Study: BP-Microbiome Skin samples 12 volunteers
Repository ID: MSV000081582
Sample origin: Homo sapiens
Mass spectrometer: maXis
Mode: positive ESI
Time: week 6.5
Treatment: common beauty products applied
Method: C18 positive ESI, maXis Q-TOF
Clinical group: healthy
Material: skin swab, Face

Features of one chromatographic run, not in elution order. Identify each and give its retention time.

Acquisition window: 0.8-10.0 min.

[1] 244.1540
big peaks, above 33% of base peak: [227.1290 [C12H19O4+ (NH3 lost)]]
mid-size peaks, 8-33%: [107.0453, 113.0507, 135.0807 [C9H11O+], 145.0978, 163.1114 [C11H15O+ (CH7NO3 lost)], 164.1169, 181.1174, 187.1135, 191.1377, 228.1325]
small peaks, below 8%: [97.0280 [C5H5O2+], 97.1005 [C7H13+], 125.0570, 135.1154 [C10H15+], 136.1201, 181.8672, 209.1163 [C12H17O3+ (H2O + NH3 lost)]]
Annotation: Ion formula C12H22NO4+; adduct and structure open. Eluted at 3.79 min.

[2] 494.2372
big peaks, above 33% of base peak: [107.0498 [C7H7O+], 133.0654 [C9H9O+], 297.1478 [C19H21O3+], 315.1585 [C19H23O4+]]
mid-size peaks, 8-33%: [121.0621, 157.0608, 165.0871, 177.0889, 185.0871, 191.1066 [C12H15O2+], 210.0641, 297.1055, 297.2014, 298.1537, 298.2579, 313.1043, 316.1609, 317.1563]
Annotation: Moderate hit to 1,7-bis(4-hydroxyphenyl)-5-[(2R,3R,4S,5S,6R)-3,4,5-trihydroxy-6-(hydroxymethyl)oxan-2-yl]oxyheptan-3-one, C(O)C1OC(OC(CCc2ccc(O)cc2)CC(=O)CCc2ccc(O)cc2)C(O)C(O)C1O; C25H32O9 as [M+NH4]+. The formula is firmer than the structure. Compound class: Phenylpropanoids and polyketides > Diarylheptanoids. Eluted at 3.31 min.

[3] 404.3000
big peaks, above 33% of base peak: [404.2997 [precursor]]
mid-size peaks, 8-33%: [85.0291 [C4H5O2+], 99.0455, 123.0753, 144.1033, 145.0523, 165.1576, 171.1378 [C10H19O2+], 177.1133, 181.1227 [C11H17O2+], 270.0675, 275.1946, 309.2060 [C18H29O4+ (C3H13NO2 lost)], 347.2255, 349.2023, 367.2007, 396.7227, 402.2767]
Annotation: Level 3: CAR 14:0;O2 | C21H41NO6 | [M+H]+. Eluted at 3.87 min.

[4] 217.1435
big peaks, above 33% of base peak: [125.0966 [C8H13O+ (C3H8O3 lost)], 217.1426 [precursor]]
mid-size peaks, 8-33%: [107.0844 [C8H11+], 153.0904 [C9H13O2+ (C2H8O2 lost)], 189.1121 [C9H17O4+ (C2H4 lost)], 199.1342 [C11H19O3+ (H2O lost)]]
small peaks, below 8%: [80.9489, 97.1006 [C7H13+], 98.1060, 107.0976, 116.9561, 117.0722, 126.0959, 135.0802 [C9H11O+ (C2H10O3 lost)], 171.1007 [C9H15O3+ (C2H6O lost)], 171.1378 [C10H19O2+ (CH2O2 lost)], 195.0797, 199.1826]
Annotation: C11H21O4+; most likely C11H20O4 as [M+H]+. No structure assigned. Eluted at 4.43 min.
Candidates for C11H20O4 [M+H]+, with the chance of each: azelaic acid monoethyl ester, CCOC(=O)CCCCCCCC(=O)O (54%); Undecanedioic acid, O=C(O)CCCCCCCCCC(=O)O (3%); something else (43%)

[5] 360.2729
big peaks, above 33% of base peak: [283.1903 [C16H27O4+ (C3H11NO lost)], 360.2755 [precursor]]
mid-size peaks, 8-33%: [85.0286 [C4H5O2+], 101.0578, 149.1315 [C11H17+], 177.1317, 179.0754, 181.1544, 284.1902]
small peaks, below 8%: [125.0637, 163.1099, 169.0455, 184.0703, 218.1007 [C9H16NO5+], 241.0763, 251.1932, 322.2094, 343.1838]
Annotation: acylcarnitine; CAR 12:0;O; C19H37NO5; [M+H]+. The places of the oxygens and of any double bond are not determined. Eluted at 3.85 min.

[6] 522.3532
big peaks, above 33% of base peak: [184.0741, 522.3545 [precursor]]
mid-size peaks, 8-33%: [85.0653 [C5H9O+], 96.0884, 104.1080 [C5H14NO+], 137.0028, 138.1313, 185.0722, 201.1598, 243.0620 [C7H16O7P+], 291.1905, 307.1643 [C14H28O5P+], 337.2787, 348.9872, 353.2934, 480.0793, 484.2611, 499.0227]
Annotation: [M+H]+ of LPC 18:1, C26H52NO7P (rule-based lipid annotation). Eluted at 6.11 min.

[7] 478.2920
big peaks, above 33% of base peak: [337.2715 [C21H37O3+], 478.2884 [precursor]]
mid-size peaks, 8-33%: [95.0836, 109.0642 [C7H9O+], 123.0819, 149.0952 [C10H13O+], 150.1311, 161.1407, 163.0744 [C10H11O2+], 209.1205, 212.8715, 303.2020, 338.2767, 339.2907 [C21H39O3+], 385.6823, 464.3042, 476.2195, 476.3409]
Annotation: lysophosphatidylethanolamine; LPE 18:2; C23H44NO7P; [M+H]+. Double-bond position and branching are not determined. Eluted at 5.71 min.

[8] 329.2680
big peaks, above 33% of base peak: [121.1002 [C9H13+], 135.1163 [C10H15+], 219.2090 [C16H27+], 237.2207 [C16H29O+ (C3H8O3 lost)], 311.2604 [C19H35O3+ (H2O lost)]]
mid-size peaks, 8-33%: [93.0726, 93.1033, 95.0873, 109.0988, 109.1410, 111.1187, 124.1273, 149.0635, 163.1467 [C12H19+], 189.0574, 238.2211, 255.2332 [C16H31O2+ (C3H6O2 lost)], 329.2684 [precursor]]
Annotation: Ion formula C19H37O4+; adduct and structure open. Eluted at 7.01 min.

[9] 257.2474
big peaks, above 33% of base peak: [257.2474 [precursor]]
mid-size peaks, 8-33%: [85.1010 [C6H13+], 89.0606, 103.0756 [C5H11O2+]]
small peaks, below 8%: [83.0843 [C6H11+], 85.1204, 97.1021 [C7H13+], 101.0598 [C5H9O2+], 117.0928, 121.1035, 125.0943, 131.1056 [C7H15O2+], 135.1131, 173.1545 [C10H21O2+ (C6H12 lost)], 195.1787, 201.0670, 201.1858 [C12H25O2+ (C4H8 lost)], 237.2245]
Annotation: Ion formula C16H33O2+; adduct and structure open. Likely class: Fatty Acyls. Eluted at 7.87 min.
Candidates for C16H32O2 [M+H]+, with the chance of each: Methyl pentadecanoate, CCCCCCCCCCCCCCC(=O)OC (46%); Tetradecyl acetate, CCCCCCCCCCCCCCOC(C)=O (5%); Ethyl myristate, CCCCCCCCCCCCCC(=O)OCC (4%); something else (45%)

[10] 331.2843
big peaks, above 33% of base peak: [239.2374 [C16H31O+ (C3H8O3 lost)], 313.2743 [C19H37O3+ (H2O lost)]]
mid-size peaks, 8-33%: [83.0985, 95.0868 [C7H11+], 109.1014 [C8H13+], 123.1172 [C9H15+], 127.1510, 137.1350, 138.1360, 139.1449, 147.1210, 149.0559, 151.1477 [C11H19+], 227.1949, 240.2385, 288.1050, 313.1757, 314.2802]
Annotation: Ion formula C19H39O4+; adduct and structure open. Eluted at 7.42 min.

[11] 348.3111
big peaks, above 33% of base peak: [239.2362 [C16H31O+], 313.2716 [C19H37O3+ (H2O + NH3 lost)], 314.2740, 331.2820 [C19H39O4+ (NH3 lost)]]
mid-size peaks, 8-33%: [95.0861 [C7H11+], 109.1003 [C8H13+], 111.0830, 137.1332 [C10H17+], 141.1688, 221.2254 [C16H29+], 240.2390, 275.2591 [C16H35O3+ (C3H7NO lost)], 298.2686, 315.2779, 329.2032, 330.0333, 332.2883, 332.3487]
Annotation: Ion formula C19H42NO4+; adduct and structure open. Eluted at 7.42 min.

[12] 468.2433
big peaks, above 33% of base peak: [155.0696 [C8H11O3+], 173.0805 [C8H13O4+], 217.1084 [C10H17O5+], 433.2095 [C20H33O10+ (H2O + NH3 lost)], 434.2054 [C19H32NO10+ (CH6O lost)]]
mid-size peaks, 8-33%: [111.0441 [C6H7O2+], 129.0531 [C6H9O3+], 174.0827, 199.0965 [C10H15O4+], 218.1096, 235.1195, 261.1324 [C12H21O6+], 261.1870 [C17H25O2+], 323.1642, 345.1627, 389.1843, 451.2185 [C20H35O11+ (NH3 lost)], 452.2212]
Annotation: Ion formula C20H38NO11+; adduct and structure open. Likely class: Carboxylic acids and derivatives. Eluted at 3.57 min.

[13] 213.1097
big peaks, above 33% of base peak: [99.0434 [C5H7O2+], 149.0945 [C8H14NaO+ (CH2O2 + H2O lost)], 150.0640, 153.1098, 195.0971 [C9H16NaO3+ (H2O lost)], 213.1113 [precursor]]
mid-size peaks, 8-33%: [110.0691, 146.0426, 153.0557, 153.0910 [C9H13O2+ (H5NaO2 lost)], 166.9762, 167.1175, 195.1240, 207.1471]
small peaks, below 8%: [149.0537]
Annotation: C9H18NaO4+; most likely C9H18O4 as [M+Na]+. No structure assigned. Likely class: Glycerolipids. This ion alone may not settle the call. Eluted at 3.34 min.

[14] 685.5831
big peaks, above 33% of base peak: [240.2318 [C15H30NO+]]
mid-size peaks, 8-33%: [241.2352, 343.2931 [C19H39N2O3+], 685.5817 [precursor]]
small peaks, below 8%: [83.0477, 124.0851, 167.0841, 179.0683, 183.1723, 239.2738, 242.2473, 262.2148, 270.2600, 343.2322, 344.2972, 366.2749, 497.1322, 547.8052]
Annotation: Ion formula C38H77N4O6+; adduct and structure open. Eluted at 4.76 min.
Candidates for C19H38N2O3 [2M+H]+, with the chance of each: Lauramidopropyl betaine, CCCCCCCCCCCC(=O)NCCC[N+](C)(C)CC(=O)[O-] (30%); something else (70%)
